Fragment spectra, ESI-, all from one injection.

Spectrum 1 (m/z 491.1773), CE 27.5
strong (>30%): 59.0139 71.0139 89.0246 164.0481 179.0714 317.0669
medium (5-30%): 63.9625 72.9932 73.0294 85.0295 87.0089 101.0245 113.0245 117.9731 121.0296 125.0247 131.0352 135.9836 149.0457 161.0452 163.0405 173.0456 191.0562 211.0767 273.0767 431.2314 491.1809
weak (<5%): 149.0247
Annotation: Ion formula C21H31O13-; adduct and structure open. (p = 1.00).
Peak assignments: 59.0139 = C2H3O2-; 71.0139 = C3H3O2-; 72.9932 = C2HO3-; 73.0294 = C3H5O2-; 85.0295 = C4H5O2-; 87.0089 = C3H3O3-; 89.0246 = C3H5O3-; 101.0245 = C4H5O3-; 113.0245 = C5H5O3-; 121.0296 = C7H5O2-; 125.0247 = C6H5O3-; 131.0352 = C5H7O4-; 149.0247 = C8H5O3-; 149.0457 = C5H9O5-; 161.0452 = C6H9O5-; 163.0405 = C9H7O3-; 164.0481 = C9H8O3-•; 173.0456 = C7H9O5-; 179.0714 = C10H11O3-; 191.0562 = C7H11O6-; 211.0767 = C14H11O2-; 491.1809 = precursor

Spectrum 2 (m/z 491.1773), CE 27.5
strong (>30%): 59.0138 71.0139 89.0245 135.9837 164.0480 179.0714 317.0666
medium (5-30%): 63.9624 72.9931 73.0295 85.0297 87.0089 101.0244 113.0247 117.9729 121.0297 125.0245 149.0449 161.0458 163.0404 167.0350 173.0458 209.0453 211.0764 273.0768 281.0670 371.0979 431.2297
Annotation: Ion C21H31O13-, likely [M-H]- of C21H32O13; structure open. (p = 0.93).
Peak assignments: 59.0138 = C2H3O2-; 71.0139 = C3H3O2-; 72.9931 = C2HO3-; 73.0295 = C3H5O2-; 85.0297 = C4H5O2-; 87.0089 = C3H3O3-; 89.0245 = C3H5O3-; 101.0244 = C4H5O3-; 113.0247 = C5H5O3-; 121.0297 = C7H5O2-; 125.0245 = C6H5O3-; 149.0449 = C5H9O5-; 161.0458 = C6H9O5-; 163.0404 = C9H7O3-; 164.0480 = C9H8O3-•; 167.0350 = C8H7O4-; 173.0458 = C7H9O5-; 179.0714 = C10H11O3-; 209.0453 = C10H9O5-; 211.0764 = C14H11O2-; 281.0670 = C13H13O7-; 371.0979 = C16H19O10-

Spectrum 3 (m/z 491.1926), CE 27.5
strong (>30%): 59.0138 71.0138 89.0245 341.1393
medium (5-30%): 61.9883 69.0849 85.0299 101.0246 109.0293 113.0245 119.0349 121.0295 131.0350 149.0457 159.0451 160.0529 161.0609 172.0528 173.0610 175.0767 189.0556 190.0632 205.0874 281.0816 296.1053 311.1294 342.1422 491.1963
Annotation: Ion formula C25H31O10-; adduct and structure open. (p = 1.00).
Peak assignments: 59.0138 = C2H3O2-; 71.0138 = C3H3O2-; 85.0299 = C4H5O2-; 89.0245 = C3H5O3-; 101.0246 = C4H5O3-; 109.0293 = C6H5O2-; 113.0245 = C5H5O3-; 119.0349 = C4H7O4-; 121.0295 = C7H5O2-; 131.0350 = C5H7O4-; 149.0457 = C5H9O5-; 159.0451 = C10H7O2-; 160.0529 = C10H8O2-•; 161.0609 = C10H9O2-; 172.0528 = C11H8O2-•; 173.0610 = C11H9O2-; 175.0767 = C11H11O2-; 189.0556 = C11H9O3-; 190.0632 = C11H10O3-•; 205.0874 = C12H13O3-; 281.0816 = C17H13O4-; 296.1053 = C18H16O4-•; 311.1294 = C19H19O4-; 341.1393 = C20H21O5-; 491.1963 = precursor

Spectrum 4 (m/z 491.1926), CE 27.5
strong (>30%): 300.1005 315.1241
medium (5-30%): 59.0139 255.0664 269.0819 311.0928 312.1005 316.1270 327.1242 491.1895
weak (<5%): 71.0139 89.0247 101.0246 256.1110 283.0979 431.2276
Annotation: Level 3: C25H32O10 | [M-H]- | Massonianoside B or isomer | c12c(O)cc(CCCO)cc1C(CO)C(c1ccc(OC3OC(C)C(O)C(O)C3O)c(OC)c1)O2. Class: Phenylpropanoids and polyketides / 2-arylbenzofuran flavonoids.
Peak assignments: 300.1005 = C17H16O5-•; 315.1241 = C18H19O5-; 327.1242 = C19H19O5-; 491.1895 = precursor

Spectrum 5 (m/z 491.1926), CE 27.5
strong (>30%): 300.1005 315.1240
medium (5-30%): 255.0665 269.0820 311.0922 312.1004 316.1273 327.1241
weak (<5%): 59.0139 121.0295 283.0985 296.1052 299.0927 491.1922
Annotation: Tentative: Massonianoside B (C25H32O10, [M-H]-), COc1cc(C2Oc3c(O)cc(CCCO)cc3C2CO)ccc1OC1OC(C)C(O)C(O)C1O, or a close isomer. (Phenylpropanoids and polyketides / 2-arylbenzofuran flavonoids).
Peak assignments: 300.1005 = C17H16O5-•; 312.1004 = C18H16O5-•; 315.1240 = C18H19O5-; 327.1241 = C19H19O5-; 491.1922 = precursor

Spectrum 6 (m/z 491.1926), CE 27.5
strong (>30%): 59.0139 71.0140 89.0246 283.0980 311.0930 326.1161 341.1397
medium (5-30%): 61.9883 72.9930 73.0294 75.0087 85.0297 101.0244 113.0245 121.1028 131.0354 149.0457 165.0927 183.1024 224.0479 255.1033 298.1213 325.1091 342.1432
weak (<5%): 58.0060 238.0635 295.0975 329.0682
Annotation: Ion formula C25H31O10-; adduct and structure open. (p = 0.99).
Peak assignments: 59.0139 = C2H3O2-; 71.0140 = C3H3O2-; 72.9930 = C2HO3-; 73.0294 = C3H5O2-; 75.0087 = C2H3O3-; 85.0297 = C4H5O2-; 89.0246 = C3H5O3-; 101.0244 = C4H5O3-; 113.0245 = C5H5O3-; 121.1028 = C9H13-; 131.0354 = C5H7O4-; 149.0457 = C5H9O5-; 165.0927 = C10H13O2-; 183.1024 = C10H15O3-; 255.1033 = C16H15O3-; 283.0980 = C17H15O4-; 295.0975 = C18H15O4-; 311.0930 = C18H15O5-; 325.1091 = C19H17O5-; 326.1161 = C19H18O5-•; 329.0682 = C17H13O7-; 341.1397 = C20H21O5-

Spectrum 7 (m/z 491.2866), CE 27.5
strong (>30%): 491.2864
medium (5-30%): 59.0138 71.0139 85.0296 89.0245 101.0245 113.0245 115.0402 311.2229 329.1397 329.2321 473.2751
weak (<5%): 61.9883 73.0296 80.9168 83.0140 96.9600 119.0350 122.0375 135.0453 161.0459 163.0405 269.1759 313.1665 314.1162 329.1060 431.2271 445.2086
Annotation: Ion formula C24H43O10-; adduct and structure open. Likely class: Fatty Acyls. (p = 1.00).
Peak assignments: 59.0138 = C2H3O2-; 71.0139 = C3H3O2-; 73.0296 = C3H5O2-; 83.0140 = C4H3O2-; 85.0296 = C4H5O2-; 89.0245 = C3H5O3-; 101.0245 = C4H5O3-; 113.0245 = C5H5O3-; 115.0402 = C5H7O3-; 119.0350 = C4H7O4-; 135.0453 = C8H7O2-; 161.0459 = C6H9O5-; 163.0405 = C9H7O3-; 269.1759 = C15H25O4-; 311.2229 = C18H31O4-; 313.1665 = C16H25O6-; 473.2751 = C24H41O9- (loss of H2O); 491.2864 = precursor

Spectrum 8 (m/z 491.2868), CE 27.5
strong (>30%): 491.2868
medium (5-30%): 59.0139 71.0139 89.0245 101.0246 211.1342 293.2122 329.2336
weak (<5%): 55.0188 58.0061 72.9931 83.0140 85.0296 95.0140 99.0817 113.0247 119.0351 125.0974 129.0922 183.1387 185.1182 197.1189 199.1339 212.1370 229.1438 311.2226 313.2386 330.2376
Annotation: Ion C24H43O10-, likely [M-H]- of C24H44O10; structure open. Likely class: Fatty Acyls. (p = 0.98).
Peak assignments: 59.0139 = C2H3O2-; 71.0139 = C3H3O2-; 72.9931 = C2HO3-; 85.0296 = C4H5O2-; 89.0245 = C3H5O3-; 95.0140 = C5H3O2-; 99.0817 = C6H11O-; 101.0246 = C4H5O3-; 113.0247 = C5H5O3-; 119.0351 = C4H7O4-; 129.0922 = C7H13O2-; 183.1387 = C11H19O2-; 185.1182 = C10H17O3-; 211.1342 = C12H19O3-; 293.2122 = C18H29O3-; 311.2226 = C18H31O4-; 313.2386 = C18H33O4-; 329.2336 = C18H33O5-; 491.2868 = precursor

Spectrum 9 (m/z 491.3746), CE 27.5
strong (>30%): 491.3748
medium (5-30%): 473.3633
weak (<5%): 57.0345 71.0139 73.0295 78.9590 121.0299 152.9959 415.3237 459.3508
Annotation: Ion C30H51O5-, likely [M-H]- of C30H52O5; structure open. (p = 0.98).
Peak assignments: 57.0345 = C3H5O-; 71.0139 = C3H3O2-; 73.0295 = C3H5O2-; 121.0299 = C7H5O2-; 415.3237 = C27H43O3- (loss of C3H8O2); 473.3633 = C30H49O4- (loss of H2O); 491.3748 = precursor

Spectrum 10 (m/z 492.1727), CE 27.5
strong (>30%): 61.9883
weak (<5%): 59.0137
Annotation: Level 4: C20H30NO13-.

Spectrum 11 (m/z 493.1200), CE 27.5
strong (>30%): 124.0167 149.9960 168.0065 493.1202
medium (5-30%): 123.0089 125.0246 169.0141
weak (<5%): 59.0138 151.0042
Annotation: Ion formula C19H25O15-; adduct and structure open. (p = 1.00).
Peak assignments: 124.0167 = C6H4O3-•; 125.0246 = C6H5O3-; 168.0065 = C7H4O5-•; 169.0141 = C7H5O5-; 493.1202 = precursor

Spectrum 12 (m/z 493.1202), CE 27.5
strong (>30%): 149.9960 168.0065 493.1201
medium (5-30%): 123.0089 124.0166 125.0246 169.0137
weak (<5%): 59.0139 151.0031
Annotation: Ion C19H25O15-, likely [M-H]- of C19H26O15; structure open. (p = 0.99).
Peak assignments: 59.0139 = C2H3O2-; 124.0166 = C6H4O3-•; 125.0246 = C6H5O3-; 168.0065 = C7H4O5-•; 169.0137 = C7H5O5-; 493.1201 = precursor

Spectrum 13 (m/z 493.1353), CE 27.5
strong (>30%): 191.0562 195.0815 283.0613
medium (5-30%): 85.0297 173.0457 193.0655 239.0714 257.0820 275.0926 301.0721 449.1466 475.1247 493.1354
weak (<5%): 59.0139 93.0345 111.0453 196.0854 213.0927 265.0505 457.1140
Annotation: Ion C23H25O12-, likely [M-H]- of C23H26O12; structure open. (p = 0.98).
Peak assignments: 85.0297 = C4H5O2-; 93.0345 = C6H5O-; 173.0457 = C7H9O5-; 191.0562 = C7H11O6-; 193.0655 = C14H9O-; 195.0815 = C14H11O-; 239.0714 = C15H11O3-; 257.0820 = C15H13O4-; 275.0926 = C15H15O5-; 283.0613 = C16H11O5-; 301.0721 = C16H13O6-; 449.1466 = C22H25O10- (loss of CO2); 475.1247 = C23H23O11- (loss of H2O); 493.1354 = precursor

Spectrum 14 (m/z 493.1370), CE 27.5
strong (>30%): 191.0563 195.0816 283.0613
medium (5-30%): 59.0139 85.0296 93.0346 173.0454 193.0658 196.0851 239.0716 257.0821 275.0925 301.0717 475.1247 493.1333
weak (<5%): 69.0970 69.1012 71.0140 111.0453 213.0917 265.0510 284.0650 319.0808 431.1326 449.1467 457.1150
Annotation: Ion C23H25O12-, likely [M-H]- of C23H26O12; structure open. (p = 0.98).
Peak assignments: 59.0139 = C2H3O2-; 71.0140 = C3H3O2-; 85.0296 = C4H5O2-; 93.0346 = C6H5O-; 173.0454 = C7H9O5-; 191.0563 = C7H11O6-; 193.0658 = C14H9O-; 195.0816 = C14H11O-; 213.0917 = C14H13O2-; 239.0716 = C15H11O3-; 257.0821 = C15H13O4-; 275.0925 = C15H15O5-; 283.0613 = C16H11O5-; 301.0717 = C16H13O6-; 449.1467 = C22H25O10- (loss of CO2); 457.1150 = C23H21O10- (loss of 2 H2O); 475.1247 = C23H23O11- (loss of H2O); 493.1333 = precursor

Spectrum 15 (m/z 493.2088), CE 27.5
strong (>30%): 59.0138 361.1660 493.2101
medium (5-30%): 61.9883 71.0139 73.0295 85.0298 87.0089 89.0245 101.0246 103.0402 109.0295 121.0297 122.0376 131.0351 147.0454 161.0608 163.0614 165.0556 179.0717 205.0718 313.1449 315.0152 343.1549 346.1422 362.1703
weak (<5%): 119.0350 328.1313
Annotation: Ion formula C25H33O10-; adduct and structure open. Likely class: Lignan glycosides. (p = 1.00).
Peak assignments: 59.0138 = C2H3O2-; 71.0139 = C3H3O2-; 73.0295 = C3H5O2-; 85.0298 = C4H5O2-; 87.0089 = C3H3O3-; 89.0245 = C3H5O3-; 101.0246 = C4H5O3-; 103.0402 = C4H7O3-; 109.0295 = C6H5O2-; 119.0350 = C4H7O4-; 121.0297 = C7H5O2-; 122.0376 = C7H6O2-•; 131.0351 = C5H7O4-; 147.0454 = C9H7O2-; 161.0608 = C10H9O2-; 163.0614 = C6H11O5-; 165.0556 = C9H9O3-; 179.0717 = C10H11O3-; 205.0718 = C8H13O6-; 313.1449 = C19H21O4-; 343.1549 = C20H23O5-; 361.1660 = C20H25O6-; 493.2101 = precursor

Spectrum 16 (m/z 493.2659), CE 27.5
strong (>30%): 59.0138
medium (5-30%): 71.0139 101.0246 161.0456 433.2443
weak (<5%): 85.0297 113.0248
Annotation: Ion formula C23H41O11-; adduct and structure open. (p = 0.99).
Peak assignments: 59.0138 = C2H3O2-; 71.0139 = C3H3O2-; 101.0246 = C4H5O3-; 161.0456 = C6H9O5-; 433.2443 = C21H37O9- (loss of C2H4O2)

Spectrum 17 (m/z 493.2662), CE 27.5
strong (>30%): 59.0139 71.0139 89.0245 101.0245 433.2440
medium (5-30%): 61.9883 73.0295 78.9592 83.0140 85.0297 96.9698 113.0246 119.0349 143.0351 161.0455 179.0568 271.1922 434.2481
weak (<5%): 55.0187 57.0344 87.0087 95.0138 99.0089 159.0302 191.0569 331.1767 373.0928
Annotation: Level 3: related to the [M+HCOO]- ion of a known compound, CC(C)CCC1(O)C(=O)C(C)(C)C(OC2OC(CO)C(O)C(O)C2O)C(C)(C)C1O, with +CH2 (+14.0157 Da). So [M+HCOO]- of C22H40O9. Probably one more CH2 (methylated form or homolog); the site is not known. Treat the relationship as a lead only.
Peak assignments: 55.0187 = C3H3O-; 59.0139 = C2H3O2-; 71.0139 = C3H3O2-; 73.0295 = C3H5O2-; 83.0140 = C4H3O2-; 85.0297 = C4H5O2-; 87.0087 = C3H3O3-; 89.0245 = C3H5O3-; 95.0138 = C5H3O2-; 101.0245 = C4H5O3-; 113.0246 = C5H5O3-; 119.0349 = C4H7O4-; 143.0351 = C6H7O4-; 159.0302 = C6H7O5-; 161.0455 = C6H9O5-; 179.0568 = C6H11O6-; 271.1922 = C15H27O4-; 433.2440 = C21H37O9- (loss of C2H4O2)

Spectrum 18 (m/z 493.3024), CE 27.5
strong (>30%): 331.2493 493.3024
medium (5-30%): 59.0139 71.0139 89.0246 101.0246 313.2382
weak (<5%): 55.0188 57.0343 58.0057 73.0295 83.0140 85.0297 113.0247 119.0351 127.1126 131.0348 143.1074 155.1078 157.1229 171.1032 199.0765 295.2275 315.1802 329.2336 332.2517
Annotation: Ion C24H45O10-, likely [M-H]- of C24H46O10; structure open. (p = 0.99).
Peak assignments: 59.0139 = C2H3O2-; 71.0139 = C3H3O2-; 73.0295 = C3H5O2-; 83.0140 = C4H3O2-; 85.0297 = C4H5O2-; 89.0246 = C3H5O3-; 101.0246 = C4H5O3-; 113.0247 = C5H5O3-; 119.0351 = C4H7O4-; 127.1126 = C8H15O-; 131.0348 = C5H7O4-; 155.1078 = C9H15O2-; 171.1032 = C9H15O3-; 199.0765 = C13H11O2-; 295.2275 = C18H31O3-; 313.2382 = C18H33O4-; 329.2336 = C18H33O5-; 331.2493 = C18H35O5-; 493.3024 = precursor

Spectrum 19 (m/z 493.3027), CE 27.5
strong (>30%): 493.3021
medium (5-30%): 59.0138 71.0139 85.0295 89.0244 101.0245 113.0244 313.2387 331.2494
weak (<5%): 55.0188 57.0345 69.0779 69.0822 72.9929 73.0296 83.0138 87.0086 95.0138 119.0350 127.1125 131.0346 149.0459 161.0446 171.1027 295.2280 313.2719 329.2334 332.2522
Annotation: Ion C24H45O10-, likely [M-H]- of C24H46O10; structure open. (p = 0.98).
Peak assignments: 55.0188 = C3H3O-; 57.0345 = C3H5O-; 59.0138 = C2H3O2-; 71.0139 = C3H3O2-; 72.9929 = C2HO3-; 73.0296 = C3H5O2-; 83.0138 = C4H3O2-; 85.0295 = C4H5O2-; 87.0086 = C3H3O3-; 89.0244 = C3H5O3-; 95.0138 = C5H3O2-; 101.0245 = C4H5O3-; 113.0244 = C5H5O3-; 119.0350 = C4H7O4-; 127.1125 = C8H15O-; 131.0346 = C5H7O4-; 149.0459 = C5H9O5-; 171.1027 = C9H15O3-; 295.2280 = C18H31O3-; 313.2387 = C18H33O4-; 329.2334 = C18H33O5-; 331.2494 = C18H35O5-; 493.3021 = precursor

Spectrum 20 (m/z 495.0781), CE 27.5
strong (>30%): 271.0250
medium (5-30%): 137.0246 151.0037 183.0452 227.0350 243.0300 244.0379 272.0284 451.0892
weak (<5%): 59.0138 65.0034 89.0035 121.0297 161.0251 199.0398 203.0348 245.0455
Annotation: Ion C21H19O14-, likely [M-H]- of C21H20O14; structure open. (p = 0.95).
Peak assignments: 59.0138 = C2H3O2-; 137.0246 = C7H5O3-; 161.0251 = C9H5O3-; 183.0452 = C12H7O2-; 203.0348 = C11H7O4-; 227.0350 = C13H7O4-; 243.0300 = C13H7O5-; 245.0455 = C13H9O5-; 451.0892 = C20H19O12- (loss of CO2)

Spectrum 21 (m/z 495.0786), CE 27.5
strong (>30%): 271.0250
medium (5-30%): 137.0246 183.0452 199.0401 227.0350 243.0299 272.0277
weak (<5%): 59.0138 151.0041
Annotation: Ion C21H19O14-, likely [M-H]- of C21H20O14; structure open. (p = 0.95).
Peak assignments: 137.0246 = C7H5O3-; 183.0452 = C12H7O2-; 199.0401 = C12H7O3-; 227.0350 = C13H7O4-; 243.0299 = C13H7O5-

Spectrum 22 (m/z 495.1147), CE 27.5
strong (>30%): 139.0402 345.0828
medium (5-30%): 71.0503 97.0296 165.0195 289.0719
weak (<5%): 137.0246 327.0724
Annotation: Ion C22H23O13-, likely [M-H]- of C22H24O13; structure open. Likely class: Tannins. (p = 1.00).
Peak assignments: 71.0503 = C4H7O-; 97.0296 = C5H5O2-; 137.0246 = C7H5O3-; 139.0402 = C7H7O3-; 165.0195 = C8H5O4-; 289.0719 = C15H13O6-; 345.0828 = C14H17O10-

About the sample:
Source given for the study: Schisandra chinensis
Acquired on: Q Exactive
Title: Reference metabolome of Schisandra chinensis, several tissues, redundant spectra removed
